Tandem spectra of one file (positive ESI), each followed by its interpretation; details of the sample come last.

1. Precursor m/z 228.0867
57.0342: 33 "C3H5O+"
62.0243: 34 "CH4NO2+"
69.0706: 7 "C5H9+"
75.0445: 16 "C3H7O2+"
91.0548: 10 "C7H7+"
93.0704: 7 "C7H9+"
95.0494: 19 "C6H7O+"
103.0546: 10 "C8H7+"
107.0491: 19 "C7H7O+"
109.0286: 14 "C6H5O2+"
109.0651: 8 "C7H9O+"
111.0444: 14 "C6H7O2+"
118.0500: 100 "C4H8NO3+"
119.0492: 43 "C8H7O+"
121.0287: 31 "C7H5O2+"
121.0649: 29 "C8H9O+"
124.0756: 10 "C7H10NO+"
137.0599: 33 "C8H9O2+"
149.0597: 60 "C9H9O2+"
167.0707: 12 "C9H11O3+"
210.1855: 11
222.2737: 10
-> C10H14NO5+; most likely C10H13NO5 as [M+H]+. No structure assigned. tR 206 s.
Chance of each structure for C10H13NO5 [M+H]+: [2-hydroxy-3-(2-hydroxyphenoxy)propyl] carbamate, NC(=O)OCC(O)COc1ccccc1O 48% | something else 52%

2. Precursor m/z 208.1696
55.0548: 2
57.0705: 2
83.0860: 3
107.0494: 100 "C7H7O+"
108.0443: 2
120.0446: 2
121.0650: 84 "C8H9O+"
135.0806: 33 "C9H11O+"
149.0596: 2
162.0658: 4
162.0906: 4
171.8389: 2
180.1008: 3
190.0863: 7
190.1250: 2
203.9399: 2
208.1694: 94 "C13H22NO+ precursor"
-> Composition C13H22NO+; not identified further. tR 196 s.

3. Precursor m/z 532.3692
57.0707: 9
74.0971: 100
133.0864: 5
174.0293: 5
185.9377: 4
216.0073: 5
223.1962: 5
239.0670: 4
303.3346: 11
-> Not annotated. tR 201 s.

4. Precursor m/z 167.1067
79.0548: 11 "C6H7+"
81.0706: 10 "C6H9+"
84.9602: 6
91.0543: 5 "C7H7+"
93.0703: 20 "C7H9+"
95.0495: 5 "C6H7O+"
95.0857: 6 "C7H11+"
97.0653: 4 "C6H9O+"
105.0701: 8 "C8H9+"
107.0494: 6 "C7H7O+"
107.0858: 51 "C8H11+"
109.0651: 14 "C7H9O+"
111.0441: 5 "C6H7O2+"
121.0649: 14 "C8H9O+"
121.1014: 100 "C9H13+"
123.0807: 19 "C8H11O+"
125.0965: 12 "C8H13O+"
131.0862: 5 "C10H11+"
139.1119: 8 "C9H15O+"
149.0596: 5
149.0960: 16 "C10H13O+"
167.1052: 21 "C10H15O2+ precursor"
-> Composition C10H15O2+; not identified further. tR 190 s.

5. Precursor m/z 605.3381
59.0498: 3
65.0392: 3
67.0548: 6 "C5H7+"
69.0342: 4
73.0290: 16 "C3H5O2+"
81.0340: 22 "C5H5O+"
83.0497: 9 "C5H7O+"
87.0445: 27 "C4H7O2+"
89.0602: 100 "C4H9O2+"
95.0496: 57 "C6H7O+"
99.0446: 10 "C5H7O2+"
107.0707: 3
109.0650: 10 "C7H9O+"
111.0443: 72 "C6H7O2+"
113.0599: 6 "C6H9O2+"
131.0704: 4
133.0859: 54 "C6H13O3+"
137.0598: 11 "C8H9O2+"
155.0705: 9 "C8H11O3+"
199.0964: 12 "C10H15O4+"
201.1125: 3
243.1227: 20 "C12H19O5+"
-> Formula only (level 4): C26H52O15, [M+H]+. tR 190 s.

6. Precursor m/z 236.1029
56.0500: 8 "C3H6N+"
74.0607: 22 "C3H8NO+"
91.0550: 3
92.0500: 74 "C6H6N+"
93.0578: 100 "C6H7N+•"
94.0654: 7 "C6H8N+"
120.0444: 17 "C7H6NO+"
123.0921: 21 "C7H11N2+"
134.0482: 3
147.0907: 4
149.0711: 63 "C8H9N2O+"
163.0495: 4 "C8H7N2O2+"
165.1023: 26 "C9H13N2O+"
177.0656: 9 "C9H9N2O2+"
190.0860: 5
194.0935: 19 "C9H12N3O2+"
218.0802: 9
218.1186: 7
-> C11H14N3O3+; most likely C11H13N3O3 as [M+H]+. No structure assigned. tR 193 s.

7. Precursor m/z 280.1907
62.0607: 3
99.0805: 3
107.0494: 100 "C7H7O+"
121.0650: 23 "C8H9O+"
133.0646: 3
149.0961: 39 "C10H13O+"
164.1066: 7 "C10H14NO+"
165.0705: 3
201.1279: 5 "C14H17O+"
219.1383: 2
280.1906: 26 "C16H26NO3+ precursor"
-> Composition C16H26NO3+; not identified further. tR 188 s.

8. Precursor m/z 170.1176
55.0549: 11 "C4H7+"
67.0549: 13 "C5H7+"
69.0706: 15 "C5H9+"
71.0497: 5 "C4H7O+"
82.0658: 17 "C5H8N+"
85.0654: 18 "C5H9O+"
92.0499: 11 "C6H6N+"
93.0577: 9
93.0703: 16 "C7H9+"
95.0860: 41 "C7H11+"
96.0448: 9 "C5H6NO+"
96.0812: 8 "C6H10N+"
97.0526: 6
97.0651: 10 "C6H9O+"
110.0604: 45 "C6H8NO+"
110.0968: 51 "C7H12N+"
113.0964: 9 "C7H13O+"
127.1119: 12 "C8H15O+"
128.9509: 8
138.0914: 100 "C8H12NO+"
140.1069: 32 "C8H14NO+"
170.1174: 45 "C9H16NO2+ precursor"
-> Composition C9H16NO2+; not identified further. tR 196 s.

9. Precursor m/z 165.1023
92.0499: 17 "C6H6N+"
93.0577: 100 "C6H7N+•"
95.0859: 2
108.0685: 7
119.0856: 5
123.0808: 4
123.0919: 13 "C7H11N2+"
137.0965: 2
141.9789: 3
147.0803: 2
165.1029: 10 "C9H13N2O+ precursor"
-> Composition C9H13N2O+; not identified further. tR 193 s.

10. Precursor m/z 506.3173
57.0342: 5 "C3H5O+"
59.0497: 2
87.0445: 10 "C4H7O2+"
89.0602: 100 "C4H9O2+"
101.0601: 11 "C5H9O2+"
107.0707: 2
133.0860: 84 "C6H13O3+"
145.0860: 11 "C7H13O3+"
177.1123: 7 "C8H17O4+"
189.1120: 5 "C9H17O4+"
-> C21H48NO12+; most likely C21H44O12 as [M+NH4]+. No structure assigned. tR 186 s.
Chance of each structure for C21H44O12 [M+NH4]+: OCCOCCOCCOCCOCCOCC(O)COCCOCCOCCOCCO (in silico) 6% | OCCOCCOCCOCCOCCOCCOCC(O)COCCOCCOCCO (in silico) 6% | something else 88%

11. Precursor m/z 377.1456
57.0342: 9 "C3H5O+"
61.0290: 3 "C2H5O2+"
69.0342: 14 "C4H5O+"
71.0130: 4 "C3H3O2+"
71.0493: 5 "C4H7O+"
73.0288: 3 "C3H5O2+"
75.0443: 4 "C3H7O2+"
81.0339: 3 "C5H5O+"
99.0445: 9 "C5H7O2+"
126.1279: 15
172.0875: 9 "C10H10N3+"
200.0800: 6
216.0766: 7 "C11H10N3O2+"
243.0875: 100
243.1288: 2
244.0698: 2
302.9123: 7
303.3377: 3
319.1693: 4
359.1327: 6
377.1420: 56 "C17H21N4O6+ precursor"
-> [M+H]+ of Riboflavin (C17H20N4O6); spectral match. Cc1cc2nc3c(=O)[nH]c(=O)nc-3n(CC(O)C(O)C(O)CO)c2cc1C. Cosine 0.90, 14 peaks. tR 186 s.

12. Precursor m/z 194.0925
65.0393: 4 "C5H5+"
92.0499: 80 "C6H6N+"
93.0337: 4
93.0577: 8
94.0655: 5 "C6H8N+"
95.0495: 2
111.0442: 4 "C6H7O2+"
120.0446: 24 "C7H6NO+"
121.0760: 4
124.0762: 2
134.0476: 15 "C7H6N2O+•"
135.0441: 9 "C8H7O2+"
135.0557: 4
149.0710: 100 "C8H9N2O+"
163.0630: 6
164.0572: 2
176.0708: 3
177.0657: 3
-> Composition C9H12N3O2+; not identified further. tR 194 s.

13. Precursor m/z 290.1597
59.0498: 3
81.0703: 4
97.1015: 3
101.0601: 28 "C5H9O2+"
105.0340: 8 "C7H5O+"
109.0652: 25 "C7H9O+"
111.0445: 19 "C6H7O2+"
121.1014: 12 "C9H13+"
123.0806: 9 "C8H11O+"
123.1175: 6 "C9H15+"
127.0755: 30 "C7H11O2+"
139.1117: 22 "C9H15O+"
157.1227: 7 "C9H17O2+"
167.1066: 17 "C10H15O2+"
168.1020: 29 "C9H14NO2+"
169.0860: 100 "C9H13O3+"
185.1171: 10 "C10H17O3+"
209.1177: 3
227.1280: 16 "C12H19O4+"
255.1220: 3
272.1293: 3
273.1318: 3
-> Composition C13H24NO6+; not identified further. tR 188 s.

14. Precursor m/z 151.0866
65.0393: 14 "C5H5+"
91.0547: 8 "C7H7+"
92.0499: 10 "C6H6N+"
93.0341: 15 "C6H5O+"
93.0579: 7
94.0656: 65 "C6H8N+"
95.0496: 11 "C6H7O+"
95.0860: 7 "C7H11+"
104.0498: 6 "C7H6N+"
105.0704: 7
106.0655: 16 "C7H8N+"
108.0686: 100 "C6H8N2+•"
109.0651: 8 "C7H9O+"
111.0444: 29
119.0492: 6
120.0447: 44 "C7H6NO+"
121.0527: 10 "C7H7NO+•"
122.0603: 8 "C7H8NO+"
123.0806: 7
123.0918: 20 "C7H11N2+"
133.0760: 10 "C8H9N2+"
151.0869: 20 "C8H11N2O+ precursor"
-> Composition C8H11N2O+; not identified further. tR 182 s.

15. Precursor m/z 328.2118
59.0496: 7 "C3H7O+"
70.0655: 3
72.0815: 15 "C4H10N+"
74.0969: 7 "C4H12N+"
89.0603: 16
103.0758: 2
107.0860: 2
118.0649: 3
119.0850: 2
131.0728: 3
132.0804: 5 "C9H10N+"
133.0867: 7
134.0967: 17 "C9H12N+"
144.0804: 2
145.0886: 10
160.1120: 100 "C11H14N+"
178.1228: 3
222.1489: 50 "C13H20NO2+"
266.1742: 18
328.2086: 22 "C17H30NO5+ precursor"
-> Composition C17H30NO5+; not identified further. tR 188 s.

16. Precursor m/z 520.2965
57.0342: 7 "C3H5O+"
59.0497: 3
63.0291: 3
74.0967: 4
87.0444: 13 "C4H7O2+"
89.0602: 100 "C4H9O2+"
99.0442: 6 "C5H7O2+"
101.0598: 11 "C5H9O2+"
103.0393: 61 "C4H7O3+"
107.0710: 2
119.0706: 4
133.0860: 87 "C6H13O3+"
145.0863: 15 "C7H13O3+"
147.0650: 8 "C6H11O4+"
163.0967: 3
177.1120: 5 "C8H17O4+"
189.1119: 4
302.9436: 2
488.2849: 3
-> C21H46NO13+; most likely C21H42O13 as [M+NH4]+. No structure assigned. tR 191 s.

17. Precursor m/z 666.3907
67.0548: 3
69.0340: 3
73.0290: 18 "C3H5O2+"
81.0340: 10 "C5H5O+"
83.0495: 7 "C5H7O+"
87.0446: 30 "C4H7O2+"
89.0602: 100 "C4H9O2+"
95.0495: 28 "C6H7O+"
97.0650: 3
99.0444: 9 "C5H7O2+"
109.0648: 4 "C7H9O+"
111.0443: 48 "C6H7O2+"
113.0600: 8 "C6H9O2+"
131.0700: 5 "C6H11O3+"
133.0860: 72 "C6H13O3+"
137.0598: 9 "C8H9O2+"
155.0703: 10 "C8H11O3+"
175.0959: 4
199.0965: 17 "C10H15O4+"
201.1116: 5 "C10H17O4+"
243.1227: 30 "C12H19O5+"
287.1476: 4
-> C28H60NO16+; most likely C14H28O8 as [2M+NH4]+. No structure assigned. Another ion of the same compound would help confirm this. tR 202 s.

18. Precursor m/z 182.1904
55.0550: 6 "C4H7+"
83.0861: 20 "C6H11+"
100.1125: 23 "C6H14N+"
108.0813: 1
116.9663: 1
122.0598: 1
136.0751: 1
139.9822: 2
164.0701: 2
164.1071: 1
182.1903: 100 "C12H24N+ precursor"
-> Composition C12H24N+; not identified further. tR 189 s.

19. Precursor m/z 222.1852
56.0502: 3 "C3H6N+"
107.0494: 54 "C7H7O+"
121.0649: 37 "C8H9O+"
135.0804: 16 "C9H11O+"
222.1851: 100 "C14H24NO+ precursor"
-> Composition C14H24NO+; not identified further. tR 199 s.

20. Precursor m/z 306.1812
138.0912: 20 "C8H12NO+"
149.0710: 23 "C8H9N2O+"
163.0866: 3 "C9H11N2O+"
167.0816: 34 "C8H11N2O2+"
168.0896: 5
169.0973: 9 "C8H13N2O2+"
181.0972: 12 "C9H13N2O2+"
229.1328: 4
232.1210: 10 "C13H16N2O2+•"
233.1287: 5 "C13H17N2O2+"
242.1037: 4
243.1124: 7 "C14H15N2O2+"
246.1357: 5
260.1146: 11
261.1230: 8 "C14H17N2O3+"
261.1591: 11
262.1685: 4
271.1439: 10 "C16H19N2O2+"
288.1236: 3
288.1661: 4
289.1544: 60 "C16H21N2O3+"
306.1799: 100 "C16H24N3O3+ precursor"
-> Ion formula probably C16H24N3O3+. tR 195 s.

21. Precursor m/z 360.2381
57.0704: 8 "C4H9+"
58.0311: 2
59.0499: 3
66.0547: 2
73.0333: 3
74.0970: 100 "C4H12N+"
85.0290: 2
113.0599: 3
138.1279: 29 "C9H16N+"
167.8845: 2
168.0807: 2
288.2553: 3
299.1519: 4
-> Composition C18H34NO6+; not identified further. tR 189 s.

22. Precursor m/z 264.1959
58.0658: 24 "C3H8N+"
91.0547: 100 "C7H7+"
93.0578: 4
172.1331: 38 "C9H18NO2+"
264.1958: 80 "C16H26NO2+ precursor"
-> C16H26NO2+; most likely C16H26NO2 as [M]+. No structure assigned. tR 180 s.
Chance of each structure for C16H26NO2 [M]+: C[N+](C)(CCCCCCC(=O)O)Cc1ccccc1 (in silico) 18% | something else 82%

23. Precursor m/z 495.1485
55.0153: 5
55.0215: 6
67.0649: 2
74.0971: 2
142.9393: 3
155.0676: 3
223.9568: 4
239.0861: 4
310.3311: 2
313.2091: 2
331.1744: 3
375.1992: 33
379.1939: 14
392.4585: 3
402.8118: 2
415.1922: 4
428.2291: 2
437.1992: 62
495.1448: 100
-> Not annotated. tR 183 s.

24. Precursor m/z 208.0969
55.0548: 9 "C4H7+"
59.0497: 2
80.0499: 4
83.0499: 5 "C5H7O+"
84.0813: 32 "C5H10N+"
101.0600: 8 "C5H9O2+"
108.0447: 15 "C6H6NO+"
112.0759: 100 "C6H10NO+"
120.0558: 51
120.0809: 7 "C8H10N+"
122.0602: 5
124.0759: 3
140.0706: 24 "C7H10NO2+"
148.0751: 3
150.0907: 3
162.0908: 4
166.0851: 2
180.1016: 6 "C10H14NO2+"
190.0865: 6 "C11H12NO2+"
208.0964: 20 "C11H14NO3+ precursor"
-> Composition C11H14NO3+; not identified further. tR 206 s.

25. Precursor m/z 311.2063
55.0548: 6 "C4H7+"
57.0341: 8 "C3H5O+"
59.0498: 7 "C3H7O+"
69.0704: 26 "C5H9+"
71.0498: 12 "C4H7O+"
73.0290: 23 "C3H5O2+"
79.0548: 3
81.0704: 38 "C6H9+"
83.0858: 7 "C6H11+"
85.0652: 3
87.0446: 30 "C4H7O2+"
89.0602: 100 "C4H9O2+"
99.0808: 78 "C6H11O+"
107.0706: 11 "C4H11O3+"
133.0860: 24 "C6H13O3+"
143.1066: 18 "C8H15O2+"
151.0961: 5 "C6H15O4+"
161.1169: 3
163.0754: 3
187.1325: 5
294.1240: 11
303.3268: 4
-> C14H31O7+; most likely C14H30O7 as [M+H]+. No structure assigned. tR 202 s.
Chance of each structure for C14H30O7 [M+H]+: CCC(CO)(COCCO)COCCOCCOCCO (in silico) 16% | CCC(CO)(CO)COCCOCCOCCOCCO 7% | something else 77%

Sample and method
Source given for the study: environmental samples
Mass spectrometer: Q Exactive HF
Study design: Comparison of three solid phase extraction sorbents (C18, HLB, PPL) for extracting dissolved organic matter from river water for non-targeted LC-MS/MS. Two water types (RH2O and aH2O) were extracted with each sorbent, alongside blanks and a QC mix.
Preparation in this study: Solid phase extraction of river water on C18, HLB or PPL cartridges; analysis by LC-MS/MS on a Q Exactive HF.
Material: river water dissolved organic matter
Extract: PPL solid phase extraction
Study: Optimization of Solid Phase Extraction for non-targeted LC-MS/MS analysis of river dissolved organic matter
